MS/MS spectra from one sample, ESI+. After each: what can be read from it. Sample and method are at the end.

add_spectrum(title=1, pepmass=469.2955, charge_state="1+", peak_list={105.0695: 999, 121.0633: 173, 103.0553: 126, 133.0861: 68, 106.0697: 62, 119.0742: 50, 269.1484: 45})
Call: The ion is C27H42NaO5+. This ion alone may not settle the call. It comes off at 19.5 min.
Peaks:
  105.0695: C8H9+
  121.0633: C8H9O+
  269.1484: C16H22NaO2+

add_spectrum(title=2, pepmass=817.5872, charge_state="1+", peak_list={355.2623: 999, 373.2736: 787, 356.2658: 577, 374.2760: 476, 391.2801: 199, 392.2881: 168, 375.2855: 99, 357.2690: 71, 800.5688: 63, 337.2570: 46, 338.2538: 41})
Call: The ion is C48H81O10+. Likely class: Steroids and steroid derivatives. It comes off at 13.5 min.
Peaks:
  337.2570: C17H37O6+
  355.2623: C24H35O2+
  373.2736: C24H37O3+
  375.2855: C24H39O3+
  391.2801: C24H39O4+
Possible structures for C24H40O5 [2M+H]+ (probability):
  cholic acid, CC(CCC(=O)O)C1CCC2C3C(O)CC4CC(O)CCC4(C)C3CC(O)C12C, p=30%
  none of these, p=70%

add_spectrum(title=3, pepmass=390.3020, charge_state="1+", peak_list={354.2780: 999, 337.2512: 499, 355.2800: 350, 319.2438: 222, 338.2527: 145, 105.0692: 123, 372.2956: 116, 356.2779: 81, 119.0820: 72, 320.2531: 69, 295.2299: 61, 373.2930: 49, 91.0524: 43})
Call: The ion is C24H40NO3+. Likely class: Steroids and steroid derivatives. It comes off at 14.4 min.
Peaks:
  91.0524: C7H7+
  105.0692: C8H9+
  337.2512: C24H33O+ (loss of 2 H2O + NH3)
  354.2780: C24H36NO+ (loss of 2 H2O)
Possible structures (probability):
  CC(CCC(N)=O)C1CCC2C3C(O)CC4CC(O)CCC4(C)C3CC(O)C12C as [M+H-H2O]+, p=23%
  CC(CCC(N)=O)C1CCC2C3C(=O)CC4CC(O)CCC4(C)C3CCC12C as [M+H]+, p=13%
  CC(CCC(N)=O)C1CCC2C3C=CC4CC(O)CCC4(C)C3CC(O)C12C as [M+H]+ (in silico), p=4%
  none of these, p=60%

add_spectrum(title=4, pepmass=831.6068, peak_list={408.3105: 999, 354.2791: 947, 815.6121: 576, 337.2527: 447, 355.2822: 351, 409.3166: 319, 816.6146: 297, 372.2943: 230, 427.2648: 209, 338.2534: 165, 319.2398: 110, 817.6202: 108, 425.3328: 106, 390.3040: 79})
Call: No confident match or formula. It comes off at 14.5 min.

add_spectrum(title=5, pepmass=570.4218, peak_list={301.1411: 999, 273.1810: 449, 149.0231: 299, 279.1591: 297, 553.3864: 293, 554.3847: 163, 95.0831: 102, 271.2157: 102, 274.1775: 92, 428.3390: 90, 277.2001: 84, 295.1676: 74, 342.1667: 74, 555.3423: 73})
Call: Unassigned. It comes off at 25.2 min.

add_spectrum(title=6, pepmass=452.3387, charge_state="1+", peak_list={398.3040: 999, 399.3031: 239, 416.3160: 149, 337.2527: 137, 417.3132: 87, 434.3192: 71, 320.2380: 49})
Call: Likely formula C26H45NO5 ([M+H]+, ion C26H46NO5+). Likely class: Steroids and steroid derivatives. It comes off at 14.0 min.
Peaks:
  320.2380: C23H30N+ (loss of C3H16O5)
  337.2527: C24H33O+ (loss of C2H13NO4)
  398.3040: C26H40NO2+ (loss of 3 H2O)
  416.3160: C26H42NO3+ (loss of 2 H2O)

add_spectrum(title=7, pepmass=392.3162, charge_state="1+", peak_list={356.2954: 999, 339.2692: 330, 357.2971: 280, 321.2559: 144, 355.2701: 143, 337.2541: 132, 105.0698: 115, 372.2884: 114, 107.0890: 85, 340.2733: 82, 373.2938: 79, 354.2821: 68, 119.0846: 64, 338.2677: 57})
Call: Likely formula C24H41NO3 ([M+H]+, ion C24H42NO3+). Likely class: Steroids and steroid derivatives. It comes off at 17.7 min.
Peaks:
  105.0698: C8H9+
  119.0846: C9H11+
  321.2559: C24H33+ (loss of H9NO3)
  338.2677: C20H36NO3+ (loss of C4H6)
  339.2692: C24H35O+ (loss of 2 H2O + NH3)
  356.2954: C24H38NO+ (loss of 2 H2O)
Possible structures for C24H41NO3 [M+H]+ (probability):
  CC(CCC(N)=O)C1CCC2C3CCC4CC(O)CCC4(C)C3CC(O)C12C, p=17%
  CC(CCC(N)=O)C1CCC2C3C(O)CC4CC(O)CCC4(C)C3CCC12C, p=11%
  CC(CCC(N)=O)C1CCC2C3CC(O)C4CC(O)CCC4(C)C3CCC12C (in silico), p=4%
  none of these, p=68%

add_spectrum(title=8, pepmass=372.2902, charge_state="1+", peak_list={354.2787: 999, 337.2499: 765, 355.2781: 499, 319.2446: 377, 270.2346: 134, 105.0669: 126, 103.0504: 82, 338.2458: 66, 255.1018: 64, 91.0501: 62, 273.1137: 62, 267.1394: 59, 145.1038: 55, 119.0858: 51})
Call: The ion is C24H38NO2+. Likely class: Steroids and steroid derivatives. It comes off at 14.4 min.
Peaks:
  119.0858: C9H11+
  337.2499: C24H33O+ (loss of H2O + NH3)
  338.2458: C23H32NO+ (loss of CH6O)
  354.2787: C24H36NO+ (loss of H2O)
Possible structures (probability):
  CC(CCC(N)=O)C1CCC2C3C(O)CC4CC(O)CCC4(C)C3CC(O)C12C as [M+H-2H2O]+, p=23%
  CC(CCC(N)=O)C1CCC2=C3CCC4CC(O)CCC4(C)C3CC(O)C21C as [M+H-H2O]+, p=20%
  CC(CCC(N)=O)C1CCC2C3C(=O)CC4CC(O)CCC4(C)C3CCC12C as [M+H-H2O]+, p=7%
  none of these, p=50%

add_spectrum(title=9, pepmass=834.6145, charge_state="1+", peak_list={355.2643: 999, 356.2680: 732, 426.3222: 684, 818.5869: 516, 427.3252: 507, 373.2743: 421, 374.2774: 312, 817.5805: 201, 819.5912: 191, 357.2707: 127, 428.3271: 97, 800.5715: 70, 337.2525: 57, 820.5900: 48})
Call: The ion is C48H84NO10+. Likely class: Steroids and steroid derivatives. It comes off at 16.5 min.
Peaks:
  337.2525: C24H33O+
  355.2643: C24H35O2+
  426.3222: C24H44NO5+
  817.5805: C48H81O10+ (loss of NH3)

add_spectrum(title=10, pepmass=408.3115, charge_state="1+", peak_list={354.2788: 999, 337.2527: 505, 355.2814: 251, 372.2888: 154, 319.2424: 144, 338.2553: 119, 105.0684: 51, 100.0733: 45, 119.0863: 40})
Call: The ion is C24H42NO4+. Likely class: Steroids and steroid derivatives. It comes off at 14.4 min.
Peaks:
  105.0684: C8H9+
  119.0863: C9H11+
  319.2424: C24H31+ (loss of H11NO4)
  337.2527: C24H33O+ (loss of H9NO3)
  354.2788: C24H36NO+ (loss of 3 H2O)
  372.2888: C24H38NO2+ (loss of 2 H2O)

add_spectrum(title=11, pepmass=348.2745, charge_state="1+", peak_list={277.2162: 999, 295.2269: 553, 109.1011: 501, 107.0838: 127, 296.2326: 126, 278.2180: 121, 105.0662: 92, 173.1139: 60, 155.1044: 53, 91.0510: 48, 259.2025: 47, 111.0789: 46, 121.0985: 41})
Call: Likely formula C18H34O5 ([M+NH4]+, ion C18H38NO5+). It comes off at 14.1 min.
Peaks:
  107.0838: C8H11+
  109.1011: C8H13+
  111.0789: C7H11O+
  259.2025: C18H27O+ (loss of H11NO4)
  277.2162: C18H29O2+ (loss of H9NO3)
  295.2269: C18H31O3+ (loss of 2 H2O + NH3)

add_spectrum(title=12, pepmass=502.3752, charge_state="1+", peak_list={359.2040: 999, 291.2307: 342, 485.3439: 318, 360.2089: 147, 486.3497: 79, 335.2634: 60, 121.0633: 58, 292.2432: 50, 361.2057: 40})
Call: Likely formula C27H48O7 ([M+NH4]+, ion C27H52NO7+). It comes off at 25.7 min.
Peaks:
  121.0633: C8H9O+
  359.2040: C18H31O7+ (loss of C9H21N)
  485.3439: C27H49O7+ (loss of NH3)
Possible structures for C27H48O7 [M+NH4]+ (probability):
  CCCCCCC(C)(C)c1ccc(OCCOCCOCCOCCOCCOCCO)cc1, p=16%
  CCCCCCCCCc1ccc(OCCOCCOCCOCCOCCOCCO)cc1, p=4%
  none of these, p=80%

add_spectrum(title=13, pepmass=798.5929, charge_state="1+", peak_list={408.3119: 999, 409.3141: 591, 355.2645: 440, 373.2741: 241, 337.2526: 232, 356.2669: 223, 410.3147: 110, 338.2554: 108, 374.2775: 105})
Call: The ion is C48H80NO8+. This ion alone may not settle the call. It comes off at 20.6 min.
Peaks:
  337.2526: C24H33O+
  355.2645: C24H35O2+
  408.3119: C24H42NO4+
  409.3141: C21H45O7+

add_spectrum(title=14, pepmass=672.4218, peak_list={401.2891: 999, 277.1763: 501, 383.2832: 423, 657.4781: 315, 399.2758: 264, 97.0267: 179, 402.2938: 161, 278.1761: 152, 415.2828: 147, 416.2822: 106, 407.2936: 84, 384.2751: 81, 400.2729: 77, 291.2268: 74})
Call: No confident match or formula. It comes off at 20.5 min.

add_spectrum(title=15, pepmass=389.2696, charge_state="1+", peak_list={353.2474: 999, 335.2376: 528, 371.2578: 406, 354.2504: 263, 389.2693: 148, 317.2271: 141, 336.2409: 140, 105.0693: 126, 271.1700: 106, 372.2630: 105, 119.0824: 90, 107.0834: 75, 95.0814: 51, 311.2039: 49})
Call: The ion is C24H37O4+. Likely class: Steroids and steroid derivatives. It comes off at 15.0 min.
Peaks:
  105.0693: C8H9+
  271.1700: C18H23O2+ (loss of C6H14O2)
  317.2271: C24H29+ (loss of H8O4)
  335.2376: C24H31O+ (loss of 3 H2O)
  353.2474: C24H33O2+ (loss of 2 H2O)
  371.2578: C24H35O3+ (loss of H2O)
  389.2693: C24H37O4+ precursor

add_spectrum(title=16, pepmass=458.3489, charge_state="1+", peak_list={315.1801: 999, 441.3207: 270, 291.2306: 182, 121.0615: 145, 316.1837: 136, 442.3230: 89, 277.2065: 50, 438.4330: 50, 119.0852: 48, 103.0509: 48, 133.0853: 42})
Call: Likely formula C25H44O6 ([M+NH4]+, ion C25H48NO6+). It comes off at 25.7 min.
Peaks:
  119.0852: C9H11+
  315.1801: C16H27O6+ (loss of C9H21N)
  441.3207: C25H45O6+ (loss of NH3)
Possible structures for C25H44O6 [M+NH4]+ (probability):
  CCCCCCC(C)(C)c1ccc(OCCOCCOCCOCCOCCO)cc1, p=26%
  CCCCCCCCCc1ccc(OCCOCCOCCOCCOCCO)cc1, p=11%
  CCCCCC(C)(CC)c1ccc(OCCOCCOCCOCCOCCO)cc1, p=4%
  none of these, p=59%

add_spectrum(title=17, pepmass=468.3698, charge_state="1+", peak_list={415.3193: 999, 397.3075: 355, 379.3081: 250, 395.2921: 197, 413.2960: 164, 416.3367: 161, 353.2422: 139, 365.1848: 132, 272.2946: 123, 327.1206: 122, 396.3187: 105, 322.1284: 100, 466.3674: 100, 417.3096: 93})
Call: The ion is C27H50NO5+. Likely class: Steroids and steroid derivatives. It comes off at 18.6 min.
Peaks:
  272.2946: C17H38NO+ (loss of C10H12O4)
  397.3075: C27H41O2+ (loss of H9NO3)
  415.3193: C27H43O3+ (loss of 2 H2O + NH3)
  416.3367: C23H46NO5+ (loss of C4H4)

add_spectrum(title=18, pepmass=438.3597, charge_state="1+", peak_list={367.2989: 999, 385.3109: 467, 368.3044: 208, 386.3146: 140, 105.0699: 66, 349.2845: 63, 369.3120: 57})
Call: Likely formula C26H44O4 ([M+NH4]+, ion C26H48NO4+). Likely class: Steroids and steroid derivatives. It comes off at 20.8 min.
Peaks:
  105.0699: C8H9+
  349.2845: C26H37+ (loss of H11NO4)
  367.2989: C26H39O+ (loss of H9NO3)
  385.3109: C26H41O2+ (loss of 2 H2O + NH3)
Possible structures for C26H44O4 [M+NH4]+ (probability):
  CCC(=O)CCC(C)C1CCC2C3C(O)CC4CC(O)CCC4(C)C3CC(O)C12C, p=18%
  CC(CCCC(C)(C)O)C1CCC2C(=CC=C3CC(O)C(O)C(O)C3)CCCC21C, p=3%
  none of these, p=79%

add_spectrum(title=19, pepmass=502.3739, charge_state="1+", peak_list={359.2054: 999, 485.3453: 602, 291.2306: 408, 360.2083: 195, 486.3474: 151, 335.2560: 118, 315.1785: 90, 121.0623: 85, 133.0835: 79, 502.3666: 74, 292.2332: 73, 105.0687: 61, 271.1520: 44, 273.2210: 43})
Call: Likely formula C27H48O7 ([M+NH4]+, ion C27H52NO7+). It comes off at 25.8 min.
Peaks:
  105.0687: C8H9+
  271.1520: C14H23O5+
  273.2210: C19H29O+
  315.1785: C16H27O6+ (loss of C11H25NO)
  359.2054: C18H31O7+ (loss of C9H21N)
  485.3453: C27H49O7+ (loss of NH3)
  502.3666: C27H52NO7+ precursor
Possible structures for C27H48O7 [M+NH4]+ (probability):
  CCCCCCC(C)(C)c1ccc(OCCOCCOCCOCCOCCOCCO)cc1, p=16%
  CCCCCCCCCc1ccc(OCCOCCOCCOCCOCCOCCO)cc1, p=4%
  none of these, p=80%

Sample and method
Source: Bacteria (unidentified marine isolate)
Mass spectrometer: micrOTOF-Q II
Material: bacterial culture extract
Medium: A1 liquid medium
Extract: ethyl acetate
Insecticidal activity class: C
Method: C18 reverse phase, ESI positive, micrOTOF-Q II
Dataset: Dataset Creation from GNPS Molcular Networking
